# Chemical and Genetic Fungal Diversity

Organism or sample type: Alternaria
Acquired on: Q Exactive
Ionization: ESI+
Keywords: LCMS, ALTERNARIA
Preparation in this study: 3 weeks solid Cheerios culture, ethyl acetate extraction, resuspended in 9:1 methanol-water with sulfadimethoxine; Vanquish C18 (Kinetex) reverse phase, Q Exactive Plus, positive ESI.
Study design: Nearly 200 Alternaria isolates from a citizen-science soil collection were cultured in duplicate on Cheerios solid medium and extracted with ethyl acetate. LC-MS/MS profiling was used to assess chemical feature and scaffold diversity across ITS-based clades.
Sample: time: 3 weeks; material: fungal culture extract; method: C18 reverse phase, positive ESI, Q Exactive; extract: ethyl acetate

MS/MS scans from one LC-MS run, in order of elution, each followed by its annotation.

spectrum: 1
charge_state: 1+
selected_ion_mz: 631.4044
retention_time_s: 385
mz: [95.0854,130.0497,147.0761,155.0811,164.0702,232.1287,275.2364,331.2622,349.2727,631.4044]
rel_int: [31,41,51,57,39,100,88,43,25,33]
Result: Likely formula C34H54N4O7 ([M+H]+, ion C34H55N4O7+).
Chance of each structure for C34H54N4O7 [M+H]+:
C=C1NC(=O)C(C)C(CCC(C)C(=O)C=CC(C)=CCCC(C)CCCC)OC(=O)C(CCC(N)=O)NC(=O)C(C)CNC1=O (in silico) (0.13)
something else (0.87)
Peak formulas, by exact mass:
631.4044 C34H55N4O7+ precursor
349.2727 C22H37O3+
331.2622 C22H35O2+
275.2364 C19H31O+
232.1287 C9H18N3O4+
164.0702 C9H10NO2+
155.0811 C7H11N2O2+
147.0761 C5H11N2O3+
130.0497 C5H8NO3+
95.0854 C7H11+

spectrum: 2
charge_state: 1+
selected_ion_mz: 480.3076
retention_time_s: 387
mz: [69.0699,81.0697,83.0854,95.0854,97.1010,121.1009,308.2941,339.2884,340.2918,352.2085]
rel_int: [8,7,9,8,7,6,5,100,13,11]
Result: [M+H]+ of LPE 18:1, C23H46NO7P (rule-based lipid annotation).
Peak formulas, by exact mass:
339.2884 C21H39O3+ loss of C2H8NO4P
308.2941 C20H38NO+ loss of C3H9O6P
121.1009 C9H13+
97.1010 C7H13+
95.0854 C7H11+
83.0854 C6H11+
81.0697 C6H9+
69.0699 C5H9+

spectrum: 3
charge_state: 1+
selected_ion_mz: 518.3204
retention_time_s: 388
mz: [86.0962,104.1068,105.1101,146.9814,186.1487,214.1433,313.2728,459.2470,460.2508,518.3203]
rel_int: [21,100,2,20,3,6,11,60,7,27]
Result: Lipid LPC 16:0 (C24H50NO7P, [M+Na]+), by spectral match. Class: lysophosphatidylcholine.
Peak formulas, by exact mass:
518.3203 C24H50NNaO7P+ precursor
459.2470 C21H41NaO7P+ loss of C3H9N
313.2728 C19H37O3+
146.9814 C2H5NaO4P+
104.1068 C5H14NO+
86.0962 C5H12N+

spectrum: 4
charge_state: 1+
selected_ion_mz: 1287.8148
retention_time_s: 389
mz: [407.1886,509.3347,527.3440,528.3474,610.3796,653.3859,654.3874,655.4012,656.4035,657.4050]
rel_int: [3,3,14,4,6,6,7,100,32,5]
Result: No confident match or formula.

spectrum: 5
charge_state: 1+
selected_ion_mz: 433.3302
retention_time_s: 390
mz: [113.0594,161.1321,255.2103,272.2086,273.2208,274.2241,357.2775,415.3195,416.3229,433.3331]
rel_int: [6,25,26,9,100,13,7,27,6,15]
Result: Likely formula C27H44O4 ([M+H]+, ion C27H45O4+).
Peak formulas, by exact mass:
433.3331 C27H45O4+ precursor
415.3195 C27H43O3+ loss of H2O
357.2775 C24H37O2+ loss of C3H8O2
273.2208 C19H29O+ loss of C8H16O3
255.2103 C19H27+ loss of C8H18O4
161.1321 C12H17+
113.0594 C6H9O2+

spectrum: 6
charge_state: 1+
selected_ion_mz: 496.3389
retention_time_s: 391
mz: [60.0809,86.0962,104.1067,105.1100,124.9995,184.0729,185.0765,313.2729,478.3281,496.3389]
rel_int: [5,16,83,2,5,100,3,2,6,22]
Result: LPC 16:0, C24H50NO7P, [M+H]+; lysophosphatidylcholine by its class-specific fragments.
Peak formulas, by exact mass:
496.3389 C24H51NO7P+ precursor
478.3281 C24H49NO6P+ loss of H2O
184.0729 C5H15NO4P+
124.9995 C2H6O4P+
104.1067 C5H14NO+
86.0962 C5H12N+
60.0809 C3H10N+

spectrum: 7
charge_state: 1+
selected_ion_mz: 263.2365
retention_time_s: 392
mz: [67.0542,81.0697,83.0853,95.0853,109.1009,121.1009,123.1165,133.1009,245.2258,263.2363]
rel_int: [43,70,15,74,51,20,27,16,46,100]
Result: The ion is C18H31O+. Likely class: Fatty Acyls.
Peak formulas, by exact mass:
263.2363 C18H31O+ precursor
245.2258 C18H29+ loss of H2O
133.1009 C10H13+ loss of C8H18O
123.1165 C9H15+ loss of C9H16O
121.1009 C9H13+ loss of C9H18O
109.1009 C8H13+ loss of C10H18O
95.0853 C7H11+ loss of C11H20O
83.0853 C6H11+ loss of C12H20O
81.0697 C6H9+ loss of C12H22O
67.0542 C5H7+ loss of C13H24O

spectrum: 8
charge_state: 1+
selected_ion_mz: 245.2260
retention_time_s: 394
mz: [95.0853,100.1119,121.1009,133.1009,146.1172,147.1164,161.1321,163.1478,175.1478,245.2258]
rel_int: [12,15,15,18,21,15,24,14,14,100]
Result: The ion is C18H29+.
Chance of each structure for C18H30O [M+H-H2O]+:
octadeca-7,9,12,15-tetraen-6-ol, CCC=CCC=CCC=CC=CC(O)CCCCC (0.26)
octadeca-3,6,10,12-tetraen-9-ol, CCC=CCC=CCC(O)C=CC=CCCCCC (0.06)
octadeca-4,6,9,12-tetraen-3-ol, CCCCCC=CCC=CCC=CC=CC(O)CC (0.04)
something else (0.64)
Peak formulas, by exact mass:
245.2258 C18H29+ precursor
175.1478 C13H19+ loss of C5H10
163.1478 C12H19+ loss of C6H10
161.1321 C12H17+ loss of C6H12
147.1164 C11H15+ loss of C7H14
133.1009 C10H13+ loss of C8H16
121.1009 C9H13+ loss of C9H16
95.0853 C7H11+ loss of C11H18

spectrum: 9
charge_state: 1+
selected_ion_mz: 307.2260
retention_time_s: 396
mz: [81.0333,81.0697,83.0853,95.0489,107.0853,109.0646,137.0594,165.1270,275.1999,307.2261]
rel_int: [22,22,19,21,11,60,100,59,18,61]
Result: The ion is C19H31O3+.
Peak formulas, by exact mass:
307.2261 C19H31O3+ precursor
275.1999 C18H27O2+ loss of CH4O
165.1270 C11H17O+ loss of C8H14O2
137.0594 C8H9O2+ loss of C11H22O
109.0646 C7H9O+ loss of C12H22O2
107.0853 C8H11+
95.0489 C6H7O+
83.0853 C6H11+
81.0697 C6H9+
81.0333 C5H5O+

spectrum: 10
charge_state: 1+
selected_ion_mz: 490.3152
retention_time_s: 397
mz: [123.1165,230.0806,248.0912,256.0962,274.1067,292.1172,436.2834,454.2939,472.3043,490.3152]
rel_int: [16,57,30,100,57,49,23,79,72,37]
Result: [M+H]+ of C28H43NO6; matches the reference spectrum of CCC(C)CC(C)C=C(C)C1OC(c2c(O)c(C3(O)CCC(=O)CC3O)cn(C)c2=O)CCC1C. (Lipids and lipid-like molecules > Prenol lipids).
Peak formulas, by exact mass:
490.3152 C28H44NO6+ precursor
472.3043 C28H42NO5+ loss of H2O
454.2939 C28H40NO4+ loss of 2 H2O
436.2834 C28H38NO3+ loss of 3 H2O
292.1172 C15H18NO5+ loss of C13H26O
274.1067 C15H16NO4+
256.0962 C15H14NO3+
248.0912 C13H14NO4+
230.0806 C13H12NO3+
123.1165 C9H15+

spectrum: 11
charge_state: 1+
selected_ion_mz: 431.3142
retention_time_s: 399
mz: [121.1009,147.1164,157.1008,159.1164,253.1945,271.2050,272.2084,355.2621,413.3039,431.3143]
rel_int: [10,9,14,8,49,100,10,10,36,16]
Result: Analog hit: diosgenin | CC1CCC2(OC1)OC1CC3C4CC=C5CC(O)CCC5(C)C4CCC3(C)C1C2C | [M+H]+ | delta +15.9949 | +O. (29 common, 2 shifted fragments) So [M+H]+ of C27H42O4. Likely change: an extra oxygen (hydroxylated or oxidized form). The link is tentative.
Peak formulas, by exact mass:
431.3143 C27H43O4+ precursor
271.2050 C19H27O+ loss of C8H16O3
253.1945 C19H25+ loss of C8H18O4
159.1164 C12H15+
157.1008 C12H13+
147.1164 C11H15+
121.1009 C9H13+

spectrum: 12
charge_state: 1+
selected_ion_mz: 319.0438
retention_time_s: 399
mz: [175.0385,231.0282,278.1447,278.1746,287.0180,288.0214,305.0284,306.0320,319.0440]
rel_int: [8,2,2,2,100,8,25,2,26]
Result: The ion is C15H11O8+.
Peak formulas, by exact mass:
319.0440 C15H11O8+ precursor
305.0284 C14H9O8+ loss of CH2
175.0385 C10H7O3+ loss of C5H4O5

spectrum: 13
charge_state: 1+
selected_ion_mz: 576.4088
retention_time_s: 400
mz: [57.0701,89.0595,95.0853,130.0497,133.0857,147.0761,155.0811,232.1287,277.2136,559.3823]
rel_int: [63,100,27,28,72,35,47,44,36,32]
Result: The ion is C30H58NO9+.
Peak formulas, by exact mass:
559.3823 C30H55O9+ loss of NH3
133.0857 C6H13O3+
95.0853 C7H11+
89.0595 C4H9O2+
57.0701 C4H9+

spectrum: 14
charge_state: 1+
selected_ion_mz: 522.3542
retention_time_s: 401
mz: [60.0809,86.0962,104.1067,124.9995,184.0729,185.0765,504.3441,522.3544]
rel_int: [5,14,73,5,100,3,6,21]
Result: lysophosphatidylcholine; LPC 18:1; C26H52NO7P; [M+H]+.
Peak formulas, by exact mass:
522.3544 C26H53NO7P+ precursor
504.3441 C26H51NO6P+ loss of H2O
184.0729 C5H15NO4P+
124.9995 C2H6O4P+
104.1067 C5H14NO+
86.0962 C5H12N+
60.0809 C3H10N+

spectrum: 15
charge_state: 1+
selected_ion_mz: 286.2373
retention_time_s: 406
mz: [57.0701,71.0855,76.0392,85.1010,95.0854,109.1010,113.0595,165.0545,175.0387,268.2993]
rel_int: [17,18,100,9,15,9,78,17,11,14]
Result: Tentative: Gly-C14:0 (C16H31NO3, [M+H]+), CCCCCCCCCCCCCC(=O)NCC(=O)O, or a close isomer. Chain isomers are possible. (Carboxylic acids and derivatives).
Peak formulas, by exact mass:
109.1010 C8H13+ loss of C8H19NO3
95.0854 C7H11+ loss of C9H21NO3
85.1010 C6H13+
76.0392 C2H6NO2+
71.0855 C5H11+
57.0701 C4H9+

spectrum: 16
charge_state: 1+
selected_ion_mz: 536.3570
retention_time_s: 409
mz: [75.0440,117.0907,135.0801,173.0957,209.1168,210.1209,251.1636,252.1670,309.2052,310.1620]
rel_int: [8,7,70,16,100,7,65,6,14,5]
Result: Likely formula C30H46O7 ([M+NH4]+, ion C30H50NO7+). Likely class: Benzene and substituted derivatives.
Peak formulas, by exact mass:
309.2052 C18H29O4+
251.1636 C15H23O3+
209.1168 C12H17O3+
173.0957 C12H13O+
135.0801 C9H11O+
117.0907 C6H13O2+
75.0440 C3H7O2+

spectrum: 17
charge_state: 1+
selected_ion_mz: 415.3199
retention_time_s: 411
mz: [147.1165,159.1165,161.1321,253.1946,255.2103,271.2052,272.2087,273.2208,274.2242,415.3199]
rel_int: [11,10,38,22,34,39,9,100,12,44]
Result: The ion is C27H43O3+.
Peak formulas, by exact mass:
415.3199 C27H43O3+ precursor
273.2208 C19H29O+ loss of C8H14O2
271.2052 C19H27O+ loss of C8H16O2
255.2103 C19H27+ loss of C8H16O3
253.1946 C19H25+ loss of C8H18O3
161.1321 C12H17+
159.1165 C12H15+
147.1165 C11H15+

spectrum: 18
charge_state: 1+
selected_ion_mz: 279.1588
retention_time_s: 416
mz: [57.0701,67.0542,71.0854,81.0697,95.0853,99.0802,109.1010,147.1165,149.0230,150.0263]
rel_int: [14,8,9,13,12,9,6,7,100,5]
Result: C16H22O4, [M+H]+: Dibutyl phthalate or an isomer (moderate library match). CCCCOC(=O)c1ccccc1C(=O)OCCCC. Belongs to Benzene and substituted derivatives.
Peak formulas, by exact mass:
149.0230 C8H5O3+ loss of C8H18O
109.1010 C8H13+ loss of C8H10O4
95.0853 C7H11+ loss of C9H12O4
81.0697 C6H9+ loss of C10H14O4
67.0542 C5H7+

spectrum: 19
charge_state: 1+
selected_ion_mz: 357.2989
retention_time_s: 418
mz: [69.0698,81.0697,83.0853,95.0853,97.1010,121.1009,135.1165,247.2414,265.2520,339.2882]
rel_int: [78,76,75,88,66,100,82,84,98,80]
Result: The ion is C21H41O4+. Likely class: Glycerolipids.
Peak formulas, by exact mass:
339.2882 C21H39O3+ loss of H2O
265.2520 C18H33O+ loss of C3H8O3
247.2414 C18H31+ loss of C3H10O4
135.1165 C10H15+
121.1009 C9H13+
97.1010 C7H13+
95.0853 C7H11+
83.0853 C6H11+
81.0697 C6H9+
69.0698 C5H9+

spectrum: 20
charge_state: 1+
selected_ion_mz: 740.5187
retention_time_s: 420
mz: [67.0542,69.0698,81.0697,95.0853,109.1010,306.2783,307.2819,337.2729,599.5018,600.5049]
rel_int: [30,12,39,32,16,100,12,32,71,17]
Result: Level 3: PE 36:4 | C41H74NO8P | [M+H]+.
Peak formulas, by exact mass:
599.5018 C39H67O4+ loss of C2H8NO4P
337.2729 C21H37O3+
306.2783 C20H36NO+
109.1010 C8H13+
95.0853 C7H11+
81.0697 C6H9+
69.0698 C5H9+
67.0542 C5H7+

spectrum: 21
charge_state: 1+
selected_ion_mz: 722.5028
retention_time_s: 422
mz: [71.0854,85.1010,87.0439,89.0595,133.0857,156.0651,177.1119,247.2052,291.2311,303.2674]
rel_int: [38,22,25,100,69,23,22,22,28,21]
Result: The ion is C37H72NO12+. Likely class: Phenol ethers.
Peak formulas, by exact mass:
303.2674 C21H35O+
291.2311 C19H31O2+
247.2052 C17H27O+
177.1119 C8H17O4+
156.0651 C7H10NO3+
133.0857 C6H13O3+
89.0595 C4H9O2+
87.0439 C4H7O2+
85.1010 C6H13+
71.0854 C5H11+

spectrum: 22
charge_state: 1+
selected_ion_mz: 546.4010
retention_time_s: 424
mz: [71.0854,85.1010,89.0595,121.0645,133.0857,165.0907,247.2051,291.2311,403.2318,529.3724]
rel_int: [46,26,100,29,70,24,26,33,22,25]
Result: The ion is C29H56NO8+. Likely class: Benzene and substituted derivatives.
Peak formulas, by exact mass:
529.3724 C29H53O8+ loss of NH3
403.2318 C20H35O8+ loss of C9H21N
291.2311 C19H31O2+
247.2051 C17H27O+
165.0907 C10H13O2+
121.0645 C8H9O+
85.1010 C6H13+
71.0854 C5H11+

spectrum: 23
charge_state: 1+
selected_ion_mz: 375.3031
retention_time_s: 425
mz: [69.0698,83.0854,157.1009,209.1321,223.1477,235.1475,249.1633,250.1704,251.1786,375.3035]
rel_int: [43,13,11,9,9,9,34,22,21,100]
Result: The ion is C28H39+.
Peak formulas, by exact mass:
375.3035 C28H39+ precursor
251.1786 C19H23+ loss of C9H16
250.1704 C19H22+•
249.1633 C19H21+ loss of C9H18
235.1475 C18H19+ loss of C10H20
223.1477 C17H19+ loss of C11H20
209.1321 C16H17+ loss of C12H22
157.1009 C12H13+
83.0854 C6H11+
69.0698 C5H9+

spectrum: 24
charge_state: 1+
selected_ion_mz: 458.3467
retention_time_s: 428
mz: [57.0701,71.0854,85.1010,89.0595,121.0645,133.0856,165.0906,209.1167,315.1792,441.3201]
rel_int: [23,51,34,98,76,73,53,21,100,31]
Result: The ion is C25H48NO6+. Likely class: Benzene and substituted derivatives.
Peak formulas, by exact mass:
441.3201 C25H45O6+ loss of NH3
315.1792 C16H27O6+ loss of C9H21N
209.1167 C12H17O3+
165.0906 C10H13O2+
121.0645 C8H9O+
85.1010 C6H13+
71.0854 C5H11+
57.0701 C4H9+

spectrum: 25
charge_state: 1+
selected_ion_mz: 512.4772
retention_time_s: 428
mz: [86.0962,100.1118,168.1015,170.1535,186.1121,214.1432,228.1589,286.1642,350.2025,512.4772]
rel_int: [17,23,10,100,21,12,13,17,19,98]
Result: Formula only (level 4): C30H61N3O3, [M+H]+.
Peak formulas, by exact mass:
512.4772 C30H62N3O3+ precursor
228.1589 C12H22NO3+
214.1432 C11H20NO3+
186.1121 C9H16NO3+
170.1535 C10H20NO+
168.1015 C9H14NO2+
100.1118 C6H14N+
86.0962 C5H12N+

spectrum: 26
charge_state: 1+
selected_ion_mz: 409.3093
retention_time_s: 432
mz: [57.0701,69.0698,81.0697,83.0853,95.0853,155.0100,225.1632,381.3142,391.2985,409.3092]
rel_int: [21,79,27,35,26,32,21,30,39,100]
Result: The ion is C28H41O2+.
Peak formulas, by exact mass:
409.3092 C28H41O2+ precursor
391.2985 C28H39O+ loss of H2O
381.3142 C27H41O+ loss of CO
225.1632 C17H21+ loss of C11H20O2
95.0853 C7H11+
83.0853 C6H11+
81.0697 C6H9+
69.0698 C5H9+
57.0701 C4H9+

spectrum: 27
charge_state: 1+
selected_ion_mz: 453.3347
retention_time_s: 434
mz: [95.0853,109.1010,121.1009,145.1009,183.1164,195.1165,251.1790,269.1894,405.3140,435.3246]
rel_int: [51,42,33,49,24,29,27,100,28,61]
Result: The ion is C30H45O3+.
Peak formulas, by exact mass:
435.3246 C30H43O2+ loss of H2O
405.3140 C29H41O+ loss of CH4O2
269.1894 C19H25O+ loss of C11H20O2
251.1790 C19H23+
195.1165 C15H15+
183.1164 C14H15+
145.1009 C11H13+
121.1009 C9H13+
109.1010 C8H13+
95.0853 C7H11+

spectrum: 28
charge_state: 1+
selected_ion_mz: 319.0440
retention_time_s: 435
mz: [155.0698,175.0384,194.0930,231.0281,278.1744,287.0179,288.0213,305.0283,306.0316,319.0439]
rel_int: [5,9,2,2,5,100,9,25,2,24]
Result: The ion is C15H11O8+.
Peak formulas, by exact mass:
319.0439 C15H11O8+ precursor
305.0283 C14H9O8+ loss of CH2
175.0384 C10H7O3+ loss of C5H4O5

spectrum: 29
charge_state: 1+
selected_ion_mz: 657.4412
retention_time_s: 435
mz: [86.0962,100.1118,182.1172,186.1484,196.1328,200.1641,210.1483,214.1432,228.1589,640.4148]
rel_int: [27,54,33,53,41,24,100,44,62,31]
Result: Likely formula C33H57N3O9 ([M+NH4]+, ion C33H61N4O9+). Likely class: Peptidomimetics.
Chance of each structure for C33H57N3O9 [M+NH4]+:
Enniatin B, CC(C)C1OC(=O)C(C(C)C)N(C)C(=O)C(C(C)C)OC(=O)C(C(C)C)N(C)C(=O)C(C(C)C)OC(=O)C(C(C)C)N(C)C1=O (0.13)
CCC(C)C1C(=O)OC(C(C)C)C(=O)N(C)C(C(C)C)C(=O)OC(C(C)C)C(=O)N(C)C(CC)C(=O)OC(C(C)C)C(=O)N1C (in silico) (0.04)
CCC(C)C1C(=O)OC(C(C)C)C(=O)N(C)C(C(C)CC)C(=O)OC(C(C)C)C(=O)N(C)C(C)C(=O)OC(C(C)C)C(=O)N1C (0.04)
something else (0.79)
Peak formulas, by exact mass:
640.4148 C33H58N3O9+ loss of NH3
228.1589 C12H22NO3+
214.1432 C11H20NO3+
210.1483 C12H20NO2+
200.1641 C11H22NO2+
196.1328 C11H18NO2+
186.1484 C10H20NO2+
182.1172 C10H16NO2+
100.1118 C6H14N+
86.0962 C5H12N+

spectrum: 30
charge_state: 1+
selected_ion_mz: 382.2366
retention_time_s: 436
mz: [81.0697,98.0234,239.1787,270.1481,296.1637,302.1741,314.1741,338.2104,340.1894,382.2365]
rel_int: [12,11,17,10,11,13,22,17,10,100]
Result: The ion is C24H32NO3+.
Peak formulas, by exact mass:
382.2365 C24H32NO3+ precursor
340.1894 C21H26NO3+ loss of C3H6
338.2104 C22H28NO2+ loss of C2H4O
314.1741 C19H24NO3+ loss of C5H8
302.1741 C18H24NO3+ loss of C6H8
296.1637 C19H22NO2+ loss of C5H10O
270.1481 C17H20NO2+ loss of C7H12O
239.1787 C18H23+ loss of C6H9NO3
98.0234 C4H4NO2+
81.0697 C6H9+

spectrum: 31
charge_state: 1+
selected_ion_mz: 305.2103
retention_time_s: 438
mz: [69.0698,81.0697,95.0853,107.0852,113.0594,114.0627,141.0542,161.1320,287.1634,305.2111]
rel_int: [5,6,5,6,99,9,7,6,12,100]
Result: The ion is C19H29O3+.
Peak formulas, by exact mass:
305.2111 C19H29O3+ precursor
161.1320 C12H17+ loss of C7H12O3
141.0542 C7H9O3+ loss of C12H20
113.0594 C6H9O2+ loss of C13H20O
107.0852 C8H11+ loss of C11H18O3
95.0853 C7H11+
81.0697 C6H9+
69.0698 C5H9+

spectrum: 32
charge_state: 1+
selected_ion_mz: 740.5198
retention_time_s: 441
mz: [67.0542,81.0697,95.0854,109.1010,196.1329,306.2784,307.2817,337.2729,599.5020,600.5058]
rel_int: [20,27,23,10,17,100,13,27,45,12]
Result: Level 3: PE 36:4 | C41H74NO8P | [M+H]+.
Peak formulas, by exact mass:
599.5020 C39H67O4+ loss of C2H8NO4P
337.2729 C21H37O3+
306.2784 C20H36NO+
196.1329 C11H18NO2+
109.1010 C8H13+
95.0854 C7H11+
81.0697 C6H9+
67.0542 C5H7+

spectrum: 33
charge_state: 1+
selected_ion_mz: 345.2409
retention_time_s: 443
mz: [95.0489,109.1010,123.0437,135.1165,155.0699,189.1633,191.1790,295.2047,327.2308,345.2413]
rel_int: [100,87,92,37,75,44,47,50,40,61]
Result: The ion is C22H33O3+. Likely class: Prenol lipids.
Peak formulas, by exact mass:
345.2413 C22H33O3+ precursor
327.2308 C22H31O2+ loss of H2O
295.2047 C21H27O+ loss of CH6O2
191.1790 C14H23+ loss of C8H10O3
189.1633 C14H21+ loss of C8H12O3
155.0699 C8H11O3+ loss of C14H22
135.1165 C10H15+
123.0437 C7H7O2+
109.1010 C8H13+
95.0489 C6H7O+

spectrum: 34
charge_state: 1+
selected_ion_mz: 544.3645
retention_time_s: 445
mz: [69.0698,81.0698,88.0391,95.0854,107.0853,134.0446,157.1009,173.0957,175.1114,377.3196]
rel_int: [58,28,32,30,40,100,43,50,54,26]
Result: Likely formula C32H49NO6 ([M+H]+, ion C32H50NO6+).
Peak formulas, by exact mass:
377.3196 C28H41+ loss of C4H9NO6
175.1114 C12H15O+
173.0957 C12H13O+
157.1009 C12H13+
134.0446 C4H8NO4+
107.0853 C8H11+
95.0854 C7H11+
88.0391 C3H6NO2+
81.0698 C6H9+
69.0698 C5H9+

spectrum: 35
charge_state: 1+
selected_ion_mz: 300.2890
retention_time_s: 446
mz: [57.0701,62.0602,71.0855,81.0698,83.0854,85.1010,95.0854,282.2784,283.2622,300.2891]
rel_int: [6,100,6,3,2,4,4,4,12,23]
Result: [M+H]+, C18H37NO2, CCCCCCCCCCCCCCCC(=O)NCCO, Palmitoylethanolamide [level 2] Branching and double-bond position are not determined by this spectrum. Compound class: Organic acids and derivatives > Carboximidic acids and derivatives.
Peak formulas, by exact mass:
300.2891 C18H38NO2+ precursor
283.2622 C18H35O2+ loss of NH3
282.2784 C18H36NO+ loss of H2O
95.0854 C7H11+
85.1010 C6H13+
83.0854 C6H11+
81.0698 C6H9+
71.0855 C5H11+
62.0602 C2H8NO+
57.0701 C4H9+

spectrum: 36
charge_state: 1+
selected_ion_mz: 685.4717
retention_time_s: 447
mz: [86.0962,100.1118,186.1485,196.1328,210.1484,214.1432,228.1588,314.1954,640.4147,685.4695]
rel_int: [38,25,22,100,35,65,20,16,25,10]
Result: The ion is C35H65N4O9+. Likely class: Peptidomimetics.
Peak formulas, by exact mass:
685.4695 C35H65N4O9+ precursor
640.4147 C33H58N3O9+ loss of C2H7N
314.1954 C16H28NO5+
228.1588 C12H22NO3+
214.1432 C11H20NO3+
210.1484 C12H20NO2+
196.1328 C11H18NO2+
186.1485 C10H20NO2+
100.1118 C6H14N+
86.0962 C5H12N+

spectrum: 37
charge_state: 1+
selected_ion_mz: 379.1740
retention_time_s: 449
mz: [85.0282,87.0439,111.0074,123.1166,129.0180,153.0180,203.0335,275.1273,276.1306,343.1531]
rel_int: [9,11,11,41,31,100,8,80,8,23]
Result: The ion is C20H27O7+.
Peak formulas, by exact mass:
343.1531 C20H23O5+ loss of 2 H2O
275.1273 C16H19O4+ loss of C4H8O3
203.0335 C11H7O4+ loss of C9H20O3
153.0180 C7H5O4+
129.0180 C5H5O4+
123.1166 C9H15+
111.0074 C5H3O3+
87.0439 C4H7O2+
85.0282 C4H5O2+

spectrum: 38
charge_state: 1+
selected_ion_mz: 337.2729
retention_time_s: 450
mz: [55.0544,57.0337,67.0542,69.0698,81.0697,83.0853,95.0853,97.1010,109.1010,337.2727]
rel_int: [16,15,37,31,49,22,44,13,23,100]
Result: The ion is C21H37O3+.
Peak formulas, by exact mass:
337.2727 C21H37O3+ precursor
109.1010 C8H13+
97.1010 C7H13+
95.0853 C7H11+
83.0853 C6H11+
81.0697 C6H9+
69.0698 C5H9+
67.0542 C5H7+
57.0337 C3H5O+
55.0544 C4H7+
